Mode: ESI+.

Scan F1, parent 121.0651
121.0653	98	C8H9O+ precursor
119.0860	5
105.0705	33
104.0582	5
103.0548	38	C8H7+ loss of H2O
95.0498	10	C6H7O+ loss of C2H2
94.0737	10
94.0657	11
94.0420	8
93.0705	100	C7H9+ loss of CO
93.0455	10
92.0582	6
91.0549	39	C7H7+ loss of CH2O
81.0341	3
79.0550	28	C6H7+ loss of C2H2O
67.0551	6	C5H7+ loss of C3H2O
65.0392	5	C5H5+ loss of C3H4O
53.0395	13	C4H5+ loss of C4H4O
Which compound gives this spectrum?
Composition C8H9O+; not identified further. (p = 1.00). Observed at 634 s.

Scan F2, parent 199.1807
199.1809	35	C11H23N2O+ precursor
182.0818	6
181.0979	5
163.0869	7
146.9619	5
139.1122	4	C9H15O+ loss of C2H8N2
135.0918	4
128.9512	4
121.0764	6
110.0604	3
109.0763	4	C6H9N2+ loss of C5H14O
100.0763	30	C5H10NO+ loss of C6H13N
83.0863	9	C6H11+
81.0706	4	C6H9+
79.0548	3
75.1005	7
74.0972	100	C4H12N+
72.0452	7	C3H6NO+
Which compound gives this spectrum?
C11H23N2O+; most likely C11H22N2O as [M+H]+. No structure assigned. Likely class: Organic carbonic acids and derivatives. (p = 0.96). Observed at 620 s.
Possible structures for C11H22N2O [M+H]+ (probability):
3-cyclohexyl-1,1-diethylurea, CCN(CC)C(=O)NC1CCCCC1 (16%)
3-(cyclopentylmethyl)-1,1-diethylurea, CCN(CC)C(=O)NCC1CCCC1 (5%)
not listed (79%)

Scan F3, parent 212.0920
212.0939	51	C10H14NO4+ precursor
195.1745	49
194.1538	29
194.0815	33	C10H12NO3+ loss of H2O
177.1641	34
167.1544	39
167.0708	39	C9H11O3+ loss of CH3NO
135.1170	32
121.1017	34	C9H13+ loss of CHNO4
109.1018	100	C8H13+
107.0861	34	C8H11+
98.0606	50	C5H8NO+
95.0862	43	C7H11+
91.0548	33	C7H7+
88.0763	60	C4H10NO+
81.0706	40	C6H9+
71.0500	33	C4H7O+
69.0707	40	C5H9+
What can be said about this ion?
Composition C10H14NO4+; not identified further. (p = 0.99). Observed at 623 s.

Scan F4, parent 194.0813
194.0811	64	C10H12NO3+ precursor
177.0545	100	C10H9O3+ loss of NH3
148.0760	33	C9H10NO+ loss of CH2O2
145.0287	59	C9H5O2+ loss of CH7NO
135.1171	46
135.0809	33	C9H11O+ loss of CHNO2
135.0444	86	C8H7O2+ loss of C2H5NO
121.1016	70
109.1017	56
107.0861	38	C8H11+ loss of C2HNO3
107.0496	35	C7H7O+ loss of C3H5NO2
105.0705	27	C8H9+ loss of C2H3NO3
95.0860	30	C7H11+ loss of C3HNO3
93.0705	46	C7H9+
89.0605	50	C4H9O2+
81.0706	38	C6H9+
79.0551	29	C6H7+
67.0550	25	C5H7+
Which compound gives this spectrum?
Composition C10H12NO3+; not identified further. (p = 0.96). Observed at 623 s.

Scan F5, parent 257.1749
243.0528	22
239.1646	44	C14H23O3+ loss of H2O
221.1539	33	C14H21O2+ loss of 2 H2O
203.1434	21	C14H19O+ loss of 3 H2O
175.1485	32	C13H19+ loss of CH6O4
133.1016	19	C10H13+
123.0809	16	C8H11O+
119.0860	30	C9H11+
113.0967	21	C7H13O+
111.0445	18	C6H7O2+
105.0704	15	C8H9+
101.0603	20	C5H9O2+
95.0862	100	C7H11+
93.0705	22	C7H9+
91.0548	16	C7H7+
81.0706	26	C6H9+
69.0707	18	C5H9+
67.0551	31	C5H7+
What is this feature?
Composition C14H25O4+; not identified further. (p = 1.00). Observed at 625 s.

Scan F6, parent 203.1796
203.1799	100	C15H23+ precursor
186.0916	6
161.1329	8	C12H17+ loss of C3H6
158.0967	15
148.1206	10
147.1171	61	C11H15+ loss of C4H8
133.1016	21	C10H13+ loss of C5H10
121.1015	5	C9H13+ loss of C6H10
119.0861	17	C9H11+ loss of C6H12
109.1018	13	C8H13+ loss of C7H10
107.0861	6	C8H11+ loss of C7H12
105.0704	45	C8H9+ loss of C7H14
95.0862	20	C7H11+
93.0705	5	C7H9+
91.0548	5	C7H7+
84.0451	5
81.0706	7	C6H9+
69.0707	4	C5H9+
Annotation?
Composition C15H23+; not identified further. (p = 1.00). Observed at 618 s.

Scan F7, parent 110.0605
110.0606	100	C6H8NO+ precursor
93.0707	1
93.0453	2
92.0503	1	C6H6N+ loss of H2O
83.0609	2
83.0499	12	C5H7O+ loss of HCN
82.0659	6	C5H8N+ loss of CO
82.0533	1
69.0706	1
69.0342	2	C4H5O+ loss of C2H3N
68.0503	4	C4H6N+ loss of C2H2O
67.0549	1	C5H7+ loss of HNCO
67.0424	1
65.0395	2	C5H5+ loss of CH3NO
55.0551	5	C4H7+ loss of C2HNO
55.0186	1	C3H3O+ loss of C3H5N
What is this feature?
Composition C6H8NO+; not identified further. (p = 0.95). Observed at 631 s.

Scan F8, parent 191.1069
191.1047	20
173.1328	21
163.0755	18	C10H11O2+ loss of C2H4
149.0963	12	C10H13O+ loss of C2H2O
145.1015	14	C11H13+ loss of CH2O2
133.1017	29	C10H13+ loss of C2H2O2
133.0652	100	C9H9O+ loss of C3H6O
131.0859	25	C10H11+ loss of C2H4O2
131.0496	25	C9H7O+ loss of C3H8O
128.0201	13
119.0860	18	C9H11+ loss of C3H4O2
107.0861	20	C8H11+ loss of C4H4O2
105.0705	58	C8H9+ loss of C4H6O2
103.0548	13	C8H7+ loss of C4H8O2
93.0706	12	C7H9+ loss of C5H6O2
91.0549	19	C7H7+
87.0446	14	C4H7O2+
58.0660	16
Best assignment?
Composition C12H15O2+; not identified further. (p = 1.00). Observed at 623 s.

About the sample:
Organism: Cyrtopodium glutiniferum
Instrument: Q Exactive Plus
Preparation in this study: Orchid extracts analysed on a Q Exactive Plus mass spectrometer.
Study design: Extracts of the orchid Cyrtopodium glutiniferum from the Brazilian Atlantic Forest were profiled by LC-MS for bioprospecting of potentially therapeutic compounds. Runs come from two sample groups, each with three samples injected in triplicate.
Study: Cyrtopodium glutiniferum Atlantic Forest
